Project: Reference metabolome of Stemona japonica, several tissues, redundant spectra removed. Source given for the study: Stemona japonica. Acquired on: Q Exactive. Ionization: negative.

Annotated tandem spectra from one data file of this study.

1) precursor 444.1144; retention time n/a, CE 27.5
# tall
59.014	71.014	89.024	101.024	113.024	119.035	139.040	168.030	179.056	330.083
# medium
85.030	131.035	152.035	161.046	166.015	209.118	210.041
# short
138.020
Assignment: Best ion formula, uncertain: C18H22NO12-.
Annotated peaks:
  m/z 59.014 C2H3O2-
  m/z 71.014 C3H3O2-
  m/z 85.030 C4H5O2-
  m/z 89.024 C3H5O3-
  m/z 101.024 C4H5O3-
  m/z 113.024 C5H5O3-
  m/z 119.035 C4H7O4-
  m/z 131.035 C5H7O4-
  m/z 138.020 C6H4NO3-
  m/z 139.040 C7H7O3-
  m/z 152.035 C7H6NO3-
  m/z 161.046 C6H9O5-
  m/z 166.015 C7H4NO4-
  m/z 168.030 C7H6NO4-
  m/z 179.056 C6H11O6-
  m/z 209.118 C12H17O3-
  m/z 210.041 C9H8NO5-
  m/z 330.083 C13H16NO9-

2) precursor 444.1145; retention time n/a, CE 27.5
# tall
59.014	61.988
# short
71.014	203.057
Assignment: The ion is best explained as C18H22NO12-.
Annotated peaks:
  m/z 59.014 C2H3O2-
  m/z 71.014 C3H3O2-
  m/z 203.057 C8H11O6-

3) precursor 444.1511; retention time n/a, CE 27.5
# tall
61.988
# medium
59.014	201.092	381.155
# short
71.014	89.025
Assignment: The ion is best explained as C19H26NO11-.
Annotated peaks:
  m/z 59.014 C2H3O2-
  m/z 201.092 C13H13O2-

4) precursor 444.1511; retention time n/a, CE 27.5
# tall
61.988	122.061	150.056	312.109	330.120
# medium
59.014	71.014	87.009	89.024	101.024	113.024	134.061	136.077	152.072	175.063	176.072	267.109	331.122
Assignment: Composition C19H26NO11-; not identified further.
Annotated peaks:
  m/z 59.014 C2H3O2-
  m/z 71.014 C3H3O2-
  m/z 87.009 C3H3O3-
  m/z 89.024 C3H5O3-
  m/z 101.024 C4H5O3-
  m/z 113.024 C5H5O3-
  m/z 122.061 C7H8NO-
  m/z 134.061 C8H8NO-
  m/z 136.077 C8H10NO-
  m/z 150.056 C8H8NO2-
  m/z 152.072 C8H10NO2-
  m/z 176.072 C10H10NO2-
  m/z 267.109 C10H19O8-
  m/z 312.109 C14H18NO7-
  m/z 330.120 C14H20NO8-

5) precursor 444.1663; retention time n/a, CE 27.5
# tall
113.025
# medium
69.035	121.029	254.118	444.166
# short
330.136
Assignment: Best ion formula, uncertain: C23H26NO8-.
Annotated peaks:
  m/z 69.035 C4H5O-
  m/z 113.025 C5H5O3-
  m/z 121.029 C7H5O2-
  m/z 254.118 C16H16NO2-
  m/z 444.166 precursor

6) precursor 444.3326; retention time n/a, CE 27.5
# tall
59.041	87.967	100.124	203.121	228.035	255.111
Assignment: No annotation.

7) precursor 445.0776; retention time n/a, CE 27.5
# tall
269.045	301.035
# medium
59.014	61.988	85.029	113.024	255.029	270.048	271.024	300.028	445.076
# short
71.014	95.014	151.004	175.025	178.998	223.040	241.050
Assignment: Composition C21H17O11-; not identified further.
Annotated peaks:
  m/z 59.014 C2H3O2-
  m/z 71.014 C3H3O2-
  m/z 85.029 C4H5O2-
  m/z 113.024 C5H5O3-
  m/z 269.045 C15H9O5-
  m/z 300.028 C15H8O7-•
  m/z 301.035 C15H9O7-
  m/z 445.076 precursor

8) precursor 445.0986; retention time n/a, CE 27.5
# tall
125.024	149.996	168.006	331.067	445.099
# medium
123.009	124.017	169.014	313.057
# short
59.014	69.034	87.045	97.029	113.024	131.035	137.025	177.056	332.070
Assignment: C18H21O13-; most likely C18H22O13 as [M-H]-. No structure assigned.
Annotated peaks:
  m/z 59.014 C2H3O2-
  m/z 69.034 C4H5O-
  m/z 97.029 C5H5O2-
  m/z 113.024 C5H5O3-
  m/z 124.017 C6H4O3-•
  m/z 125.024 C6H5O3-
  m/z 168.006 C7H4O5-•
  m/z 169.014 C7H5O5-
  m/z 177.056 C10H9O3-
  m/z 313.057 C13H13O9-
  m/z 331.067 C13H15O10-
  m/z 445.099 precursor

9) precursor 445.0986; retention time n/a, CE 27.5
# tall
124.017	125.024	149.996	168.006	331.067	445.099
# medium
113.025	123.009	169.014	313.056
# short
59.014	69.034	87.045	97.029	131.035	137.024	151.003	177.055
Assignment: C18H21O13-; most likely C18H22O13 as [M-H]-. No structure assigned.
Annotated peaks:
  m/z 59.014 C2H3O2-
  m/z 69.034 C4H5O-
  m/z 113.025 C5H5O3-
  m/z 124.017 C6H4O3-•
  m/z 125.024 C6H5O3-
  m/z 131.035 C5H7O4-
  m/z 137.024 C7H5O3-
  m/z 168.006 C7H4O5-•
  m/z 169.014 C7H5O5-
  m/z 313.056 C13H13O9-
  m/z 331.067 C13H15O10-
  m/z 445.099 precursor

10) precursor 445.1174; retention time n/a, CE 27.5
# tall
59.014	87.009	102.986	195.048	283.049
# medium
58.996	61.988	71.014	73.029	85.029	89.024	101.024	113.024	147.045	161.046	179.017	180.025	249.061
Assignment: C19H25O10S-; most likely C19H26O10S as [M-H]-. No structure assigned.
Annotated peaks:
  m/z 58.996 C2H3S-
  m/z 59.014 C2H3O2-
  m/z 71.014 C3H3O2-
  m/z 73.029 C3H5O2-
  m/z 85.029 C4H5O2-
  m/z 87.009 C3H3O3-
  m/z 89.024 C3H5O3-
  m/z 101.024 C4H5O3-
  m/z 102.986 C3H3O2S-
  m/z 113.024 C5H5O3-
  m/z 147.045 C9H7O2-
  m/z 161.046 C6H9O5-
  m/z 179.017 C9H7O2S-
  m/z 195.048 C10H11O2S-
  m/z 249.061 C9H13O8-
  m/z 283.049 C9H15O8S-

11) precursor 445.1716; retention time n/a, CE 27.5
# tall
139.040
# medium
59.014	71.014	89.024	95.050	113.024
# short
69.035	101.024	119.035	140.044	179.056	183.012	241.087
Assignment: Composition C20H29O11-; not identified further.
Annotated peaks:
  m/z 59.014 C2H3O2-
  m/z 71.014 C3H3O2-
  m/z 89.024 C3H5O3-
  m/z 95.050 C6H7O-
  m/z 113.024 C5H5O3-
  m/z 139.040 C7H7O3-

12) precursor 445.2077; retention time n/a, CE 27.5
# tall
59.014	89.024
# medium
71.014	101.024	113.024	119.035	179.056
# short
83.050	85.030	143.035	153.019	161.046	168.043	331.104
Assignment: C21H33O10-; most likely C21H34O10 as [M-H]-. No structure assigned. Class: Prenol lipids.
Annotated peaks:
  m/z 59.014 C2H3O2-
  m/z 71.014 C3H3O2-
  m/z 89.024 C3H5O3-
  m/z 101.024 C4H5O3-
  m/z 113.024 C5H5O3-
  m/z 119.035 C4H7O4-
  m/z 161.046 C6H9O5-
  m/z 179.056 C6H11O6-
Ranked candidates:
  5% CC(C=CC1(O)C(C)(C)CC(OC2OC(CO)C(O)C(O)C2O)CC1(C)O)=CC(=O)O as [M-H]-
  4% CC(=O)C=CC=C1C(C)(C)CC(OC2OC(CO)C(O)C(O)C2O)CC1(C)O as [M+HCOO]-
  3% CC(=CCC(COC1OC(CO)C(O)C(O)C1O)C(C)C(=O)O)CC1CC(C)C(=O)O1 as [M-H]-
  88% something else

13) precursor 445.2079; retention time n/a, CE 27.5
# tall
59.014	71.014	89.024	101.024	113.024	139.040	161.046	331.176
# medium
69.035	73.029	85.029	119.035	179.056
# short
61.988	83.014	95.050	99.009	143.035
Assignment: Composition C21H33O10-; not identified further.
Annotated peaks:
  m/z 59.014 C2H3O2-
  m/z 69.035 C4H5O-
  m/z 71.014 C3H3O2-
  m/z 73.029 C3H5O2-
  m/z 85.029 C4H5O2-
  m/z 89.024 C3H5O3-
  m/z 95.050 C6H7O-
  m/z 101.024 C4H5O3-
  m/z 113.024 C5H5O3-
  m/z 119.035 C4H7O4-
  m/z 139.040 C7H7O3-
  m/z 161.046 C6H9O5-
  m/z 179.056 C6H11O6-
  m/z 331.176 C16H27O7-

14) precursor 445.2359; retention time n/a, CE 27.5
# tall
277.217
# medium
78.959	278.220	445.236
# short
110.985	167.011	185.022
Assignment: C22H38O7P-; most likely C22H39O7P as [M-H]-. No structure assigned. Class: Glycerophospholipids.
Annotated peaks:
  m/z 78.959 O3P-
  m/z 110.985 CH4O4P-
  m/z 185.022 C4H10O6P-
  m/z 277.217 C18H29O2-
  m/z 445.236 precursor
Ranked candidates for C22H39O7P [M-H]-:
  13% CCC=CCC=CCC=CCCCCCCCC(=O)OCC(O)COP(=O)(O)OC (in silico)
  4% CCC=CCC=CCC=CCCCCCCCC(=O)OC(CO)COP(=O)(O)OC (in silico)
  83% something else

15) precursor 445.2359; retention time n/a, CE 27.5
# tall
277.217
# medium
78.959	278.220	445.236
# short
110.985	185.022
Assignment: C22H38O7P-; most likely C22H39O7P as [M-H]-. No structure assigned.
Annotated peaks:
  m/z 78.959 O3P-
  m/z 110.985 CH4O4P-
  m/z 277.217 C18H29O2-
  m/z 445.236 precursor
Ranked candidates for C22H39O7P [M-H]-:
  13% CCC=CCC=CCC=CCCCCCCCC(=O)OCC(O)COP(=O)(O)OC (in silico)
  4% CCC=CCC=CCC=CCCCCCCCC(=O)OC(CO)COP(=O)(O)OC (in silico)
  83% something else

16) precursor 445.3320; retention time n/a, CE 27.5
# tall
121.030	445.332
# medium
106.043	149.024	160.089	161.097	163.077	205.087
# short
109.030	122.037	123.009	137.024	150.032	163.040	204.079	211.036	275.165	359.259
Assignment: C28H45O4-; most likely C28H46O4 as [M-H]-. No structure assigned.
Annotated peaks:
  m/z 106.043 C7H6O-•
  m/z 109.030 C6H5O2-
  m/z 121.030 C7H5O2-
  m/z 122.037 C7H6O2-•
  m/z 137.024 C7H5O3-
  m/z 149.024 C8H5O3-
  m/z 160.089 C11H12O-•
  m/z 161.097 C11H13O-
  m/z 163.040 C9H7O3-
  m/z 163.077 C10H11O2-
  m/z 205.087 C12H13O3-
  m/z 275.165 C17H23O3-
  m/z 359.259 C23H35O3- (C5H10O lost)
  m/z 445.332 precursor

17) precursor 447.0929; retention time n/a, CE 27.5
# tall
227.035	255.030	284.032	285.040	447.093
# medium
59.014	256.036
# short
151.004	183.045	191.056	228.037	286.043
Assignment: Level 2: Kaempferol-3-O-glucoside | C21H20O11 | [M-H]- | O=c1c(OC2OC(CO)C(O)C(O)C2O)c(-c2ccc(O)cc2)oc2cc(O)cc(O)c12 Stereochemistry is not determined.
Annotated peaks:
  m/z 227.035 C13H7O4-
  m/z 284.032 C15H8O6-•
  m/z 285.040 C15H9O6-
  m/z 447.093 precursor

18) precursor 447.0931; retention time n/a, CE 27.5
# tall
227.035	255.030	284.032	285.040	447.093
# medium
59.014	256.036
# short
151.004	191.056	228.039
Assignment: [M-H]- of Kaempferol-3-O-glucoside (C21H20O11); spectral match. O=c1c(OC2OC(CO)C(O)C(O)C2O)c(-c2ccc(O)cc2)oc2cc(O)cc(O)c12 A positional isomer or stereoisomer could give the same spectrum.
Annotated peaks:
  m/z 227.035 C13H7O4-
  m/z 284.032 C15H8O6-•
  m/z 285.040 C15H9O6-
  m/z 447.093 precursor

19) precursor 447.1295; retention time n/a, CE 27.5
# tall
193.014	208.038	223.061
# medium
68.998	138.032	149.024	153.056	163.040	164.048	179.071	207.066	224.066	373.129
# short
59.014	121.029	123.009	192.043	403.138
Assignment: Composition C22H23O10-; not identified further.
Annotated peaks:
  m/z 59.014 C2H3O2-
  m/z 68.998 C3HO2-
  m/z 138.032 C7H6O3-•
  m/z 149.024 C8H5O3-
  m/z 153.056 C8H9O3-
  m/z 163.040 C9H7O3-
  m/z 164.048 C9H8O3-•
  m/z 179.071 C10H11O3-
  m/z 193.014 C9H5O5-
  m/z 207.066 C11H11O4-
  m/z 208.038 C10H8O5-•
  m/z 223.061 C11H11O5-
  m/z 373.129 C20H21O7- (C2H2O3 lost)

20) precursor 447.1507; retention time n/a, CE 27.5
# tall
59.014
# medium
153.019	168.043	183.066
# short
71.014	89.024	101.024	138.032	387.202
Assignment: Composition C19H27O12-; not identified further.
Annotated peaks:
  m/z 59.014 C2H3O2-
  m/z 153.019 C7H5O4-
  m/z 183.066 C9H11O4-

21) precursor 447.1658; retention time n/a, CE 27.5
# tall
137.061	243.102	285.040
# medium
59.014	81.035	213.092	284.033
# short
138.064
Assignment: Best ion formula, uncertain: C23H27O9-.
Annotated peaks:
  m/z 59.014 C2H3O2-
  m/z 81.035 C5H5O-
  m/z 137.061 C8H9O2-
  m/z 213.092 C14H13O2-
  m/z 243.102 C15H15O3-
  m/z 284.033 C15H8O6-•
  m/z 285.040 C15H9O6-

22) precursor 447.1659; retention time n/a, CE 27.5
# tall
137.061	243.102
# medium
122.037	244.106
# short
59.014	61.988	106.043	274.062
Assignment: C23H27O9-; most likely C23H28O9 as [M-H]-. No structure assigned.
Annotated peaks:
  m/z 122.037 C7H6O2-•
  m/z 137.061 C8H9O2-
  m/z 243.102 C15H15O3-

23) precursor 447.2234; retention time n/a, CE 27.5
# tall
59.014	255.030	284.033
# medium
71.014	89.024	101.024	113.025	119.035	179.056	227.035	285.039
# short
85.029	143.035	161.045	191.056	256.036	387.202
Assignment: Composition C21H35O10-; not identified further.
Annotated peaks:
  m/z 59.014 C2H3O2-
  m/z 71.014 C3H3O2-
  m/z 89.024 C3H5O3-
  m/z 101.024 C4H5O3-
  m/z 113.025 C5H5O3-
  m/z 119.035 C4H7O4-
  m/z 179.056 C6H11O6-
  m/z 191.056 C7H11O6-
  m/z 227.035 C13H7O4-

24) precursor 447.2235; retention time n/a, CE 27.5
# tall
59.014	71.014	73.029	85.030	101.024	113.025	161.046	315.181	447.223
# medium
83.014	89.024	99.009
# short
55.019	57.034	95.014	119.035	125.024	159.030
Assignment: C21H35O10-; most likely C21H36O10 as [M-H]-. No structure assigned.
Annotated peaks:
  m/z 55.019 C3H3O-
  m/z 57.034 C3H5O-
  m/z 59.014 C2H3O2-
  m/z 71.014 C3H3O2-
  m/z 73.029 C3H5O2-
  m/z 83.014 C4H3O2-
  m/z 85.030 C4H5O2-
  m/z 89.024 C3H5O3-
  m/z 95.014 C5H3O2-
  m/z 99.009 C4H3O3-
  m/z 101.024 C4H5O3-
  m/z 113.025 C5H5O3-
  m/z 119.035 C4H7O4-
  m/z 125.024 C6H5O3-
  m/z 159.030 C6H7O5-
  m/z 161.046 C6H9O5-
  m/z 315.181 C16H27O6-
  m/z 447.223 precursor

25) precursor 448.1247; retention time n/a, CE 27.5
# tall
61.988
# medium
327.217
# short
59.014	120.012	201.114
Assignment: Precursor ion composition C21H22NO10-; no structure assigned.

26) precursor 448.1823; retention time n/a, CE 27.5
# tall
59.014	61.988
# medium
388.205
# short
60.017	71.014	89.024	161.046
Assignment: Formula only (level 4): ion C19H30NO11-; adduct uncertain.
Annotated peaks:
  m/z 59.014 C2H3O2-

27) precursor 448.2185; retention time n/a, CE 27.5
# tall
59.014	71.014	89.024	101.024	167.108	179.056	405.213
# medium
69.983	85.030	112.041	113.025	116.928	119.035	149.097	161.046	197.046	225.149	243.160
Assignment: Best ion formula, uncertain: C20H34NO10-.
Annotated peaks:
  m/z 59.014 C2H3O2-
  m/z 71.014 C3H3O2-
  m/z 85.030 C4H5O2-
  m/z 89.024 C3H5O3-
  m/z 101.024 C4H5O3-
  m/z 112.041 C5H6NO2-
  m/z 113.025 C5H5O3-
  m/z 119.035 C4H7O4-
  m/z 149.097 C10H13O-
  m/z 161.046 C6H9O5-
  m/z 167.108 C10H15O2-
  m/z 179.056 C6H11O6-
  m/z 197.046 C9H9O5-
  m/z 225.149 C13H21O3-
  m/z 243.160 C13H23O4-
  m/z 405.213 C19H33O9- (HNCO lost)

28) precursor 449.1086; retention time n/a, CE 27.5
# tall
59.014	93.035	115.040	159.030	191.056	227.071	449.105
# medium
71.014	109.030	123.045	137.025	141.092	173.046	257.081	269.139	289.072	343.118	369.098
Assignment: C21H21O11-; most likely C21H22O11 as [M-H]-. No structure assigned.
Annotated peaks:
  m/z 59.014 C2H3O2-
  m/z 71.014 C3H3O2-
  m/z 93.035 C6H5O-
  m/z 109.030 C6H5O2-
  m/z 115.040 C5H7O3-
  m/z 123.045 C7H7O2-
  m/z 137.025 C7H5O3-
  m/z 141.092 C8H13O2-
  m/z 159.030 C6H7O5-
  m/z 173.046 C7H9O5-
  m/z 191.056 C7H11O6-
  m/z 227.071 C14H11O3-
  m/z 257.081 C15H13O4-
  m/z 289.072 C15H13O6-
  m/z 343.118 C19H19O6-
  m/z 369.098 C20H17O7- (CH4O4 lost)
  m/z 449.105 precursor

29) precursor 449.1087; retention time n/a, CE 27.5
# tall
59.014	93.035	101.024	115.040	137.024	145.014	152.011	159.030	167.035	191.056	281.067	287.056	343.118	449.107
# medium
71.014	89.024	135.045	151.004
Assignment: Best ion formula, uncertain: C21H21O11-.
Annotated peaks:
  m/z 59.014 C2H3O2-
  m/z 71.014 C3H3O2-
  m/z 89.024 C3H5O3-
  m/z 93.035 C6H5O-
  m/z 101.024 C4H5O3-
  m/z 115.040 C5H7O3-
  m/z 135.045 C8H7O2-
  m/z 137.024 C7H5O3-
  m/z 145.014 C5H5O5-
  m/z 152.011 C7H4O4-•
  m/z 159.030 C6H7O5-
  m/z 167.035 C8H7O4-
  m/z 191.056 C7H11O6-
  m/z 281.067 C13H13O7-
  m/z 287.056 C15H11O6-
  m/z 343.118 C19H19O6-
  m/z 449.107 precursor
